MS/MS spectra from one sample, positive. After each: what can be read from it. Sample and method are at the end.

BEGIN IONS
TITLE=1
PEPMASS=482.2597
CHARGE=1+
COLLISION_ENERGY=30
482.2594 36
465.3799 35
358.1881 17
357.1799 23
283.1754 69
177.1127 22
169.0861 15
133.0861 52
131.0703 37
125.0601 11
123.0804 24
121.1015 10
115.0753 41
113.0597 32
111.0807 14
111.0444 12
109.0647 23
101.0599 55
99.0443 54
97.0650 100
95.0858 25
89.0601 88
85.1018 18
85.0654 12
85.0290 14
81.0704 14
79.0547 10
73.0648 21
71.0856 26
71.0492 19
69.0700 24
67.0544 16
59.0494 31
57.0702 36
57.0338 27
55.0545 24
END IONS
The ion is best explained as C21H40NO11+. tR 79 s.
Peak formulas, by exact mass: m/z 55.0545 C4H7+ | m/z 57.0338 C3H5O+ | m/z 57.0702 C4H9+ | m/z 59.0494 C3H7O+ | m/z 67.0544 C5H7+ | m/z 69.0700 C5H9+ | m/z 71.0492 C4H7O+ | m/z 71.0856 C5H11+ | m/z 73.0648 C4H9O+ | m/z 79.0547 C6H7+ | m/z 81.0704 C6H9+ | m/z 85.0290 C4H5O2+ | m/z 85.0654 C5H9O+ | m/z 85.1018 C6H13+ | m/z 89.0601 C4H9O2+ | m/z 95.0858 C7H11+ | m/z 97.0650 C6H9O+ | m/z 99.0443 C5H7O2+ | m/z 101.0599 C5H9O2+ | m/z 109.0647 C7H9O+ | m/z 111.0444 C6H7O2+ | m/z 111.0807 C7H11O+ | m/z 113.0597 C6H9O2+ | m/z 115.0753 C6H11O2+ | m/z 121.1015 C9H13+ | m/z 123.0804 C8H11O+ | m/z 125.0601 C7H9O2+ | m/z 131.0703 C6H11O3+ | m/z 133.0861 C6H13O3+ | m/z 169.0861 C9H13O3+ | m/z 177.1127 C8H17O4+ | m/z 283.1754 C12H27O7+ (loss of C9H13NO4) | m/z 482.2594 C21H40NO11+ precursor

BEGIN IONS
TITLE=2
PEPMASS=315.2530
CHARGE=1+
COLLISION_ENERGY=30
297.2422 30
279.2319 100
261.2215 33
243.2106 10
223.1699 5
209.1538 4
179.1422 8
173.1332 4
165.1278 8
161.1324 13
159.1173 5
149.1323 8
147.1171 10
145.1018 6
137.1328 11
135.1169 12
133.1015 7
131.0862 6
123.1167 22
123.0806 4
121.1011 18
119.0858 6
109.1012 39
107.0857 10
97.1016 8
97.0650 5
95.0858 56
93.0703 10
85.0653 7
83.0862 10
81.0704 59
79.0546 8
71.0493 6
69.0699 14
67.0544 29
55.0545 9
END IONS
Likely formula C18H34O4 ([M+H]+, ion C18H35O4+). (p = 0.81). tR 79 s.
Chance of each structure for C18H34O4 [M+H]+: 18-hydroxy-(9,10)-epoxy-octadecanoate, O=C(O)CCCCCCCC1OC1CCCCCCCCO 10% | other 90%
Peak formulas, by exact mass: m/z 55.0545 C4H7+ | m/z 67.0544 C5H7+ | m/z 69.0699 C5H9+ | m/z 71.0493 C4H7O+ | m/z 79.0546 C6H7+ | m/z 81.0704 C6H9+ | m/z 83.0862 C6H11+ | m/z 85.0653 C5H9O+ | m/z 93.0703 C7H9+ | m/z 95.0858 C7H11+ | m/z 97.0650 C6H9O+ | m/z 97.1016 C7H13+ | m/z 107.0857 C8H11+ | m/z 109.1012 C8H13+ | m/z 119.0858 C9H11+ (loss of C9H24O4) | m/z 121.1011 C9H13+ (loss of C9H22O4) | m/z 123.0806 C8H11O+ (loss of C10H24O3) | m/z 123.1167 C9H15+ (loss of C9H20O4) | m/z 131.0862 C10H11+ (loss of C8H24O4) | m/z 133.1015 C10H13+ (loss of C8H22O4) | m/z 135.1169 C10H15+ (loss of C8H20O4) | m/z 137.1328 C10H17+ (loss of C8H18O4) | m/z 145.1018 C11H13+ (loss of C7H22O4) | m/z 147.1171 C11H15+ (loss of C7H20O4) | m/z 149.1323 C11H17+ (loss of C7H18O4) | m/z 159.1173 C12H15+ (loss of C6H20O4) | m/z 161.1324 C12H17+ (loss of C6H18O4) | m/z 165.1278 C11H17O+ (loss of C7H18O3) | m/z 173.1332 C13H17+ (loss of C5H18O4) | m/z 243.2106 C18H27+ (loss of H8O4) | m/z 261.2215 C18H29O+ (loss of 3 H2O) | m/z 279.2319 C18H31O2+ (loss of 2 H2O) | m/z 297.2422 C18H33O3+ (loss of H2O)

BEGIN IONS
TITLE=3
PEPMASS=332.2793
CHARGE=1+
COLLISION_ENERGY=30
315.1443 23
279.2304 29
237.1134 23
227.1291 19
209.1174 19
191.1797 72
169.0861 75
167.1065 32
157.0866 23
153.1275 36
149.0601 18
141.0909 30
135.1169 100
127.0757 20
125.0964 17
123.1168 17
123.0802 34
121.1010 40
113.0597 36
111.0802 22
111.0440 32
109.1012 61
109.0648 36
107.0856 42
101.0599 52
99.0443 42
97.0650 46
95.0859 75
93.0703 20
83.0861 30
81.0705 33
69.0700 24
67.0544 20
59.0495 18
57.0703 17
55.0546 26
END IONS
Ion formula C18H38NO4+; adduct and structure open. Another ion of the same compound would help confirm this. (p = 0.97). tR 79 s.
Peak formulas, by exact mass: m/z 55.0546 C4H7+ | m/z 57.0703 C4H9+ | m/z 59.0495 C3H7O+ | m/z 67.0544 C5H7+ | m/z 69.0700 C5H9+ | m/z 81.0705 C6H9+ | m/z 83.0861 C6H11+ | m/z 93.0703 C7H9+ | m/z 95.0859 C7H11+ | m/z 97.0650 C6H9O+ | m/z 99.0443 C5H7O2+ | m/z 101.0599 C5H9O2+ | m/z 107.0856 C8H11+ | m/z 109.0648 C7H9O+ | m/z 109.1012 C8H13+ | m/z 111.0440 C6H7O2+ | m/z 111.0802 C7H11O+ | m/z 113.0597 C6H9O2+ | m/z 121.1010 C9H13+ | m/z 123.0802 C8H11O+ | m/z 123.1168 C9H15+ | m/z 125.0964 C8H13O+ | m/z 127.0757 C7H11O2+ | m/z 135.1169 C10H15+ (loss of C8H23NO4) | m/z 141.0909 C8H13O2+ (loss of C10H25NO2) | m/z 153.1275 C10H17O+ (loss of C8H21NO3) | m/z 157.0866 C8H13O3+ (loss of C10H25NO) | m/z 167.1065 C10H15O2+ (loss of C8H23NO2) | m/z 169.0861 C9H13O3+ (loss of C9H25NO)

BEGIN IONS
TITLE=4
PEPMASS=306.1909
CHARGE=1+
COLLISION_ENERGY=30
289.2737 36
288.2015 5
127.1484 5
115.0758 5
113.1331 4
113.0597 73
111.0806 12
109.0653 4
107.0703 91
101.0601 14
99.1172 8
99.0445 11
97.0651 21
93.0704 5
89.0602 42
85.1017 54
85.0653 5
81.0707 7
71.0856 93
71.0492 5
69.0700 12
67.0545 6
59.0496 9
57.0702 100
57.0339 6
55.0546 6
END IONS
Ion formula C14H28NO6+; adduct and structure open. (p = 0.99). tR 79 s.
Peak formulas, by exact mass: m/z 55.0546 C4H7+ | m/z 57.0339 C3H5O+ | m/z 57.0702 C4H9+ | m/z 59.0496 C3H7O+ | m/z 67.0545 C5H7+ | m/z 69.0700 C5H9+ | m/z 71.0492 C4H7O+ | m/z 71.0856 C5H11+ | m/z 81.0707 C6H9+ | m/z 85.0653 C5H9O+ | m/z 85.1017 C6H13+ | m/z 89.0602 C4H9O2+ | m/z 93.0704 C7H9+ | m/z 97.0651 C6H9O+ | m/z 99.0445 C5H7O2+ | m/z 99.1172 C7H15+ | m/z 101.0601 C5H9O2+ | m/z 107.0703 C4H11O3+ (loss of C10H17NO3) | m/z 109.0653 C7H9O+ (loss of C7H19NO5) | m/z 111.0806 C7H11O+ (loss of C7H17NO5) | m/z 113.0597 C6H9O2+ (loss of C8H19NO4) | m/z 113.1331 C8H17+ (loss of C6H11NO6) | m/z 115.0758 C6H11O2+ (loss of C8H17NO4) | m/z 127.1484 C9H19+ (loss of C5H9NO6)

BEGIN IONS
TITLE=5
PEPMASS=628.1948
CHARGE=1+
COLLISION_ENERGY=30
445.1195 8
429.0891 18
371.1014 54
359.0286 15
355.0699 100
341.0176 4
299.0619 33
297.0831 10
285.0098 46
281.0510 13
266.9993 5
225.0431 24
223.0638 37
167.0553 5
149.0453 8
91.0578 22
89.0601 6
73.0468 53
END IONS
No confident match or formula. tR 80 s.

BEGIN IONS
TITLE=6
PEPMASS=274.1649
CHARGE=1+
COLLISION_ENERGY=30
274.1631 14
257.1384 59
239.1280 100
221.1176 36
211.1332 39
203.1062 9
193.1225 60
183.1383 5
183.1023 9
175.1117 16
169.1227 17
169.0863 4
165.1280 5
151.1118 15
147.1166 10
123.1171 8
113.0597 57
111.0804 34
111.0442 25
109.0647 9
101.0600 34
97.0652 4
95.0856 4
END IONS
Ion formula C13H24NO5+; adduct and structure open. (p = 1.00). tR 80 s.
Peak formulas, by exact mass: m/z 95.0856 C7H11+ (loss of C6H13NO5) | m/z 97.0652 C6H9O+ (loss of C7H15NO4) | m/z 101.0600 C5H9O2+ (loss of C8H15NO3) | m/z 109.0647 C7H9O+ (loss of C6H15NO4) | m/z 111.0442 C6H7O2+ (loss of C7H17NO3) | m/z 111.0804 C7H11O+ (loss of C6H13NO4) | m/z 113.0597 C6H9O2+ (loss of C7H15NO3) | m/z 123.1171 C9H15+ (loss of C4H9NO5) | m/z 147.1166 C11H15+ (loss of C2H9NO5) | m/z 151.1118 C10H15O+ (loss of C3H9NO4) | m/z 165.1280 C11H17O+ (loss of C2H7NO4) | m/z 169.0863 C9H13O3+ (loss of C4H11NO2) | m/z 169.1227 C10H17O2+ (loss of C3H7NO3) | m/z 175.1117 C12H15O+ (loss of CH9NO4) | m/z 183.1023 C10H15O3+ (loss of C3H9NO2) | m/z 183.1383 C11H19O2+ (loss of C2H5NO3) | m/z 193.1225 C12H17O2+ (loss of CH7NO3) | m/z 203.1062 C13H15O2+ (loss of H9NO3) | m/z 211.1332 C12H19O3+ (loss of CH5NO2) | m/z 221.1176 C13H17O3+ (loss of 2 H2O + NH3) | m/z 239.1280 C13H19O4+ (loss of H2O + NH3) | m/z 257.1384 C13H21O5+ (loss of NH3) | m/z 274.1631 C13H24NO5+ precursor

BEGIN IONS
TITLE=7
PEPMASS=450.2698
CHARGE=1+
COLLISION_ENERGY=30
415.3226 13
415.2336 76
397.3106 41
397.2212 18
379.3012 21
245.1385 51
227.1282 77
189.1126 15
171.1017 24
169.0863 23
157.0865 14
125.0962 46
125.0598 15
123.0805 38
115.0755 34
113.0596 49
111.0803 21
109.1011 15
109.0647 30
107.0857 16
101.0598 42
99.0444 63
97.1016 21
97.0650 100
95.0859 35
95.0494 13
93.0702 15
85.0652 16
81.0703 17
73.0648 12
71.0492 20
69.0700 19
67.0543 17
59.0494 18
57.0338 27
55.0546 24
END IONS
Likely formula C21H36O9 ([M+NH4]+, ion C21H40NO9+). (p = 0.97). tR 81 s.
Peak formulas, by exact mass: m/z 55.0546 C4H7+ | m/z 57.0338 C3H5O+ | m/z 59.0494 C3H7O+ | m/z 67.0543 C5H7+ | m/z 69.0700 C5H9+ | m/z 71.0492 C4H7O+ | m/z 73.0648 C4H9O+ | m/z 81.0703 C6H9+ | m/z 85.0652 C5H9O+ | m/z 93.0702 C7H9+ | m/z 95.0494 C6H7O+ | m/z 95.0859 C7H11+ | m/z 97.0650 C6H9O+ | m/z 97.1016 C7H13+ | m/z 99.0444 C5H7O2+ | m/z 101.0598 C5H9O2+ | m/z 107.0857 C8H11+ | m/z 109.0647 C7H9O+ | m/z 109.1011 C8H13+ | m/z 111.0803 C7H11O+ | m/z 113.0596 C6H9O2+ | m/z 115.0755 C6H11O2+ | m/z 123.0805 C8H11O+ | m/z 125.0598 C7H9O2+ | m/z 125.0962 C8H13O+ | m/z 157.0865 C8H13O3+ | m/z 169.0863 C9H13O3+ | m/z 171.1017 C9H15O3+ | m/z 189.1126 C9H17O4+ | m/z 227.1282 C12H19O4+ | m/z 245.1385 C12H21O5+ | m/z 415.2336 C21H35O8+ (loss of H2O + NH3)

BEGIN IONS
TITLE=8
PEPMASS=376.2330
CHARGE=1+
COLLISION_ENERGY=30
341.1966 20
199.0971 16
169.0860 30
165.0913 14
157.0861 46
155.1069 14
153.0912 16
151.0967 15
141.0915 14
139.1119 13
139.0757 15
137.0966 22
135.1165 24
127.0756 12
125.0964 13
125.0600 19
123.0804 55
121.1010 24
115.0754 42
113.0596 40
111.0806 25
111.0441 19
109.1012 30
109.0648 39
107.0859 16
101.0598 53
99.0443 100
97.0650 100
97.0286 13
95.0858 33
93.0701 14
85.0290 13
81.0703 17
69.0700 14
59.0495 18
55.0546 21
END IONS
Likely formula C18H30O7 ([M+NH4]+, ion C18H34NO7+). (p = 0.94). tR 81 s.
Peak formulas, by exact mass: m/z 55.0546 C4H7+ | m/z 59.0495 C3H7O+ | m/z 69.0700 C5H9+ | m/z 81.0703 C6H9+ | m/z 85.0290 C4H5O2+ | m/z 93.0701 C7H9+ | m/z 95.0858 C7H11+ | m/z 97.0286 C5H5O2+ | m/z 97.0650 C6H9O+ | m/z 99.0443 C5H7O2+ | m/z 101.0598 C5H9O2+ | m/z 107.0859 C8H11+ | m/z 109.0648 C7H9O+ | m/z 109.1012 C8H13+ | m/z 111.0441 C6H7O2+ | m/z 111.0806 C7H11O+ | m/z 113.0596 C6H9O2+ | m/z 115.0754 C6H11O2+ | m/z 121.1010 C9H13+ | m/z 123.0804 C8H11O+ | m/z 125.0600 C7H9O2+ | m/z 125.0964 C8H13O+ | m/z 127.0756 C7H11O2+ | m/z 135.1165 C10H15+ | m/z 137.0966 C9H13O+ | m/z 139.0757 C8H11O2+ | m/z 139.1119 C9H15O+ | m/z 141.0915 C8H13O2+ | m/z 151.0967 C6H15O4+ | m/z 153.0912 C9H13O2+ | m/z 155.1069 C9H15O2+ | m/z 157.0861 C8H13O3+ | m/z 165.0913 C10H13O2+ | m/z 169.0860 C9H13O3+ | m/z 199.0971 C10H15O4+ (loss of C8H19NO3) | m/z 341.1966 C18H29O6+ (loss of H2O + NH3)

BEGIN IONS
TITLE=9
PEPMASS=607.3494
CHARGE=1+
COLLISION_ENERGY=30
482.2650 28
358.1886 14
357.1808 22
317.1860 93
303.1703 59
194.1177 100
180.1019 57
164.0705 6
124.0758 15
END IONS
Likely formula C34H46N4O6 ([M+H]+, ion C34H47N4O6+). Likely class: Tetrapyrroles and derivatives. (p = 0.95). tR 81 s.
Peak formulas, by exact mass: m/z 124.0758 C7H10NO+ | m/z 164.0705 C9H10NO2+ | m/z 180.1019 C10H14NO2+ | m/z 194.1177 C11H16NO2+ | m/z 303.1703 C17H23N2O3+ | m/z 317.1860 C18H25N2O3+ | m/z 357.1808 C20H25N2O4+ | m/z 358.1886 C20H26N2O4+• | m/z 482.2650 C27H36N3O5+ (loss of C7H11NO)

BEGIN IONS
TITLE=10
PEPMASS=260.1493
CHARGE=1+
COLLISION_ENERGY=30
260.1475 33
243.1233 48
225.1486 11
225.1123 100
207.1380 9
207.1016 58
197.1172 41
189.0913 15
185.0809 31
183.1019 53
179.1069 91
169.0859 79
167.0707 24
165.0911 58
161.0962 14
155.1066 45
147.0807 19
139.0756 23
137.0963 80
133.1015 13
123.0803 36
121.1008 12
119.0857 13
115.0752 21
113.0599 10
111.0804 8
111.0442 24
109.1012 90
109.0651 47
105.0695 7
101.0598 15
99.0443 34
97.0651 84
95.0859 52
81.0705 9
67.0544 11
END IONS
Ion formula C12H22NO5+; adduct and structure open. (p = 1.00). tR 82 s.
Peak formulas, by exact mass: m/z 67.0544 C5H7+ (loss of C7H15NO5) | m/z 81.0705 C6H9+ (loss of C6H13NO5) | m/z 95.0859 C7H11+ (loss of C5H11NO5) | m/z 97.0651 C6H9O+ (loss of C6H13NO4) | m/z 99.0443 C5H7O2+ (loss of C7H15NO3) | m/z 101.0598 C5H9O2+ (loss of C7H13NO3) | m/z 105.0695 C8H9+ (loss of C4H13NO5) | m/z 109.0651 C7H9O+ (loss of C5H13NO4) | m/z 109.1012 C8H13+ (loss of C4H9NO5) | m/z 111.0442 C6H7O2+ (loss of C6H15NO3) | m/z 111.0804 C7H11O+ (loss of C5H11NO4) | m/z 113.0599 C6H9O2+ (loss of C6H13NO3) | m/z 115.0752 C6H11O2+ (loss of C6H11NO3) | m/z 119.0857 C9H11+ (loss of C3H11NO5) | m/z 121.1008 C9H13+ (loss of C3H9NO5) | m/z 123.0803 C8H11O+ (loss of C4H11NO4) | m/z 133.1015 C10H13+ (loss of C2H9NO5) | m/z 137.0963 C9H13O+ (loss of C3H9NO4) | m/z 139.0756 C8H11O2+ (loss of C4H11NO3) | m/z 147.0807 C10H11O+ (loss of C2H11NO4) | m/z 155.1066 C9H15O2+ (loss of C3H7NO3) | m/z 161.0962 C11H13O+ (loss of CH9NO4) | m/z 165.0911 C10H13O2+ (loss of C2H9NO3) | m/z 167.0707 C9H11O3+ (loss of C3H11NO2) | m/z 169.0859 C9H13O3+ (loss of C3H9NO2) | m/z 179.1069 C11H15O2+ (loss of CH7NO3) | m/z 183.1019 C10H15O3+ (loss of C2H7NO2) | m/z 185.0809 C9H13O4+ (loss of C3H9NO) | m/z 189.0913 C12H13O2+ (loss of H9NO3) | m/z 197.1172 C11H17O3+ (loss of CH5NO2) | m/z 207.1016 C12H15O3+ (loss of 2 H2O + NH3) | m/z 225.1123 C12H17O4+ (loss of H2O + NH3) | m/z 243.1233 C12H19O5+ (loss of NH3) | m/z 260.1475 C12H22NO5+ precursor

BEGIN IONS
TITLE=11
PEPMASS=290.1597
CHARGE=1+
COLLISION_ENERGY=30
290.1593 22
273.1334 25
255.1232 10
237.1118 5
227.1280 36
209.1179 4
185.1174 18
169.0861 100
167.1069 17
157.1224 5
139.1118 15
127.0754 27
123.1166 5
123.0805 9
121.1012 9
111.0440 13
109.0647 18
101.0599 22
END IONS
Ion formula C13H24NO6+; adduct and structure open. (p = 0.99). tR 82 s.
Peak formulas, by exact mass: m/z 101.0599 C5H9O2+ (loss of C8H15NO4) | m/z 109.0647 C7H9O+ (loss of C6H15NO5) | m/z 111.0440 C6H7O2+ (loss of C7H17NO4) | m/z 121.1012 C9H13+ (loss of C4H11NO6) | m/z 123.0805 C8H11O+ (loss of C5H13NO5) | m/z 123.1166 C9H15+ (loss of C4H9NO6) | m/z 127.0754 C7H11O2+ (loss of C6H13NO4) | m/z 139.1118 C9H15O+ (loss of C4H9NO5) | m/z 157.1224 C9H17O2+ (loss of C4H7NO4) | m/z 167.1069 C10H15O2+ (loss of C3H9NO4) | m/z 169.0861 C9H13O3+ (loss of C4H11NO3) | m/z 185.1174 C10H17O3+ (loss of C3H7NO3) | m/z 209.1179 C12H17O3+ (loss of CH7NO3) | m/z 227.1280 C12H19O4+ (loss of CH5NO2) | m/z 237.1118 C13H17O4+ (loss of 2 H2O + NH3) | m/z 255.1232 C13H19O5+ (loss of H2O + NH3) | m/z 273.1334 C13H21O6+ (loss of NH3) | m/z 290.1593 C13H24NO6+ precursor

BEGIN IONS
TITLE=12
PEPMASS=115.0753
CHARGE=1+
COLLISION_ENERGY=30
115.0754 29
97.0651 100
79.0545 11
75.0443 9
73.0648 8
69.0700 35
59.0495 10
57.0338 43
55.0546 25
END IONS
Ion formula C6H11O2+; adduct and structure open. (p = 1.00). tR 82 s.
Peak formulas, by exact mass: m/z 55.0546 C4H7+ (loss of C2H4O2) | m/z 57.0338 C3H5O+ (loss of C3H6O) | m/z 59.0495 C3H7O+ (loss of C3H4O) | m/z 69.0700 C5H9+ (loss of CH2O2) | m/z 73.0648 C4H9O+ (loss of C2H2O) | m/z 75.0443 C3H7O2+ (loss of C3H4) | m/z 79.0545 C6H7+ (loss of 2 H2O) | m/z 97.0651 C6H9O+ (loss of H2O) | m/z 115.0754 C6H11O2+ precursor

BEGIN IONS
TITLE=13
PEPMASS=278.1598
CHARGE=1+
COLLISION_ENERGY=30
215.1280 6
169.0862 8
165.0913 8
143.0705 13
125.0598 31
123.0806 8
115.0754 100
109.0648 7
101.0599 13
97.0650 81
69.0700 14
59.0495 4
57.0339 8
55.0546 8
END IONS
Ion formula C12H24NO6+; adduct and structure open. (p = 0.99). tR 83 s.
Peak formulas, by exact mass: m/z 55.0546 C4H7+ | m/z 57.0339 C3H5O+ | m/z 59.0495 C3H7O+ | m/z 69.0700 C5H9+ | m/z 97.0650 C6H9O+ (loss of C6H15NO5) | m/z 101.0599 C5H9O2+ (loss of C7H15NO4) | m/z 109.0648 C7H9O+ (loss of C5H15NO5) | m/z 115.0754 C6H11O2+ (loss of C6H13NO4) | m/z 123.0806 C8H11O+ (loss of C4H13NO5) | m/z 125.0598 C7H9O2+ (loss of C5H15NO4) | m/z 143.0705 C7H11O3+ (loss of C5H13NO3) | m/z 165.0913 C10H13O2+ (loss of C2H11NO4) | m/z 169.0862 C9H13O3+ (loss of C3H11NO3) | m/z 215.1280 C11H19O4+ (loss of CH5NO2)

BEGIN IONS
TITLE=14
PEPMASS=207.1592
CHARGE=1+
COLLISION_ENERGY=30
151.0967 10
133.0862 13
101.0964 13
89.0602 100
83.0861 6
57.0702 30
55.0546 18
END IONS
Ion formula C10H23O4+; adduct and structure open. Likely class: Organooxygen compounds. (p = 1.00). tR 84 s.
Peak formulas, by exact mass: m/z 55.0546 C4H7+ (loss of C6H16O4) | m/z 57.0702 C4H9+ (loss of C6H14O4) | m/z 83.0861 C6H11+ (loss of C4H12O4) | m/z 89.0602 C4H9O2+ (loss of C6H14O2) | m/z 101.0964 C6H13O+ (loss of C4H10O3) | m/z 133.0862 C6H13O3+ (loss of C4H10O) | m/z 151.0967 C6H15O4+ (loss of C4H8)

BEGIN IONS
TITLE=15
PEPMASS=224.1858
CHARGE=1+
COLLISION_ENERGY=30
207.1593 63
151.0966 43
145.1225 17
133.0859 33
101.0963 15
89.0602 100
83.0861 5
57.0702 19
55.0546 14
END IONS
C10H22O4, seen as [M+NH4]+; assigned to Triethylene glycol monobutyl ether, CCCCOCCOCCOCCO. (p = 0.99). tR 84 s.
Chance of each structure for C10H22O4 [M+NH4]+: Triethylene glycol monobutyl ether, CCCCOCCOCCOCCO 99% | other 1%
Peak formulas, by exact mass: m/z 55.0546 C4H7+ (loss of C6H19NO4) | m/z 57.0702 C4H9+ (piece *CCCC) | m/z 83.0861 C6H11+ (loss of C4H15NO4) | m/z 89.0602 C4H9O2+ (piece *CCOCCO) | m/z 101.0963 C6H13O+ (piece *CCOCCCC) | m/z 145.1225 C8H17O2+ (piece *CCOCCOCCCC) | m/z 151.0966 C6H15O4+ (piece *OCCOCCOCCO) | m/z 207.1593 C10H23O4+ (loss of NH3)

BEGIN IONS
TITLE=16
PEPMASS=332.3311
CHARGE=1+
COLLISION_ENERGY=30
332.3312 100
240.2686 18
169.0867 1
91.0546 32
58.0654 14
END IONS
Ion formula C23H42N+; adduct and structure open. Likely class: Benzene and substituted derivatives. (p = 1.00). tR 84 s.
Peak formulas, by exact mass: m/z 58.0654 C3H8N+ | m/z 91.0546 C7H7+ | m/z 240.2686 C16H34N+ (loss of C7H8) | m/z 332.3312 C23H42N+ precursor

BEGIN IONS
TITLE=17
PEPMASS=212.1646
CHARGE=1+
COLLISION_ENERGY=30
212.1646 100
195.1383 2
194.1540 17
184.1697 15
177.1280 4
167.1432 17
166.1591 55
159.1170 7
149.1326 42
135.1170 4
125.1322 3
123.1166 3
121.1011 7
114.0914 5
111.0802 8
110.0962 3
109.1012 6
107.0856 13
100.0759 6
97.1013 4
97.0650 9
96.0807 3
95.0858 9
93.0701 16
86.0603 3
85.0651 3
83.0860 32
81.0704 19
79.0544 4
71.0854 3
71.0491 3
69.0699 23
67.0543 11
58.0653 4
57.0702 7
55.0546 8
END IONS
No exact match. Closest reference: Dodecanedioic acid, O=C(O)CCCCCCCCCCC(=O)O ([M+H-H2O]+ 213.1485), shifted by -0.9840 (+HN -O). Ion formula C12H22NO2+. The link is tentative. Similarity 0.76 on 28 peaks. tR 84 s.
Peak formulas, by exact mass: m/z 55.0546 C4H7+ (loss of C8H15NO2) | m/z 57.0702 C4H9+ (loss of C8H13NO2) | m/z 67.0543 C5H7+ (loss of C7H15NO2) | m/z 69.0699 C5H9+ (loss of C7H13NO2) | m/z 71.0491 C4H7O+ (loss of C8H15NO) | m/z 71.0854 C5H11+ (loss of C7H11NO2) | m/z 79.0544 C6H7+ (loss of C6H15NO2) | m/z 81.0704 C6H9+ (loss of C6H13NO2) | m/z 83.0860 C6H11+ (loss of C6H11NO2) | m/z 85.0651 C5H9O+ (loss of C7H13NO) | m/z 93.0701 C7H9+ (loss of C5H13NO2) | m/z 95.0858 C7H11+ (loss of C5H11NO2) | m/z 96.0807 C6H10N+ (loss of C6H12O2) | m/z 97.0650 C6H9O+ (loss of C6H13NO) | m/z 97.1013 C7H13+ (loss of C5H9NO2) | m/z 107.0856 C8H11+ (loss of C4H11NO2) | m/z 109.1012 C8H13+ (loss of C4H9NO2) | m/z 110.0962 C7H12N+ (loss of C5H10O2) | m/z 111.0802 C7H11O+ (loss of C5H11NO) | m/z 114.0914 C6H12NO+ (loss of C6H10O) | m/z 121.1011 C9H13+ (loss of C3H9NO2) | m/z 123.1166 C9H15+ (loss of C3H7NO2) | m/z 125.1322 C9H17+ (loss of C3H5NO2) | m/z 135.1170 C10H15+ (loss of C2H7NO2) | m/z 149.1326 C11H17+ (loss of CH5NO2) | m/z 159.1170 C12H15+ (loss of 2 H2O + NH3) | m/z 166.1591 C11H20N+ (loss of CH2O2) | m/z 167.1432 C11H19O+ (loss of CH3NO) | m/z 212.1646 C12H22NO2+ precursor

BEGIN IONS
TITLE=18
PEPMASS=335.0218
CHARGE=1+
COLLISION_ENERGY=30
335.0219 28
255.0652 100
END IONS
Likely formula C15H10O7S ([M+H]+, ion C15H11O7S+). (p = 0.99). tR 85 s.
Chance of each structure for C15H10O7S [M+H]+: Daidzein 4'-sulfate, O=c1c(-c2ccc(OS(=O)(=O)O)cc2)coc2cc(O)ccc12 19% | [3-(4-hydroxyphenyl)-4-oxochromen-7-yl] hydrogen sulfate, O=c1c(-c2ccc(O)cc2)coc2cc(OS(=O)(=O)O)ccc12 6% | other 75%
Peak formulas, by exact mass: m/z 255.0652 C15H11O4+ (loss of SO3) | m/z 335.0219 C15H11O7S+ precursor

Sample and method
Instrument: Thermo Q Exactive HF hybrid Orbitrap
Run type: pooled QC
Run details: material: Feces; chromatography: HILIC; XBridge BEH Amide (100 x 2.1mm,2.5um)
Title: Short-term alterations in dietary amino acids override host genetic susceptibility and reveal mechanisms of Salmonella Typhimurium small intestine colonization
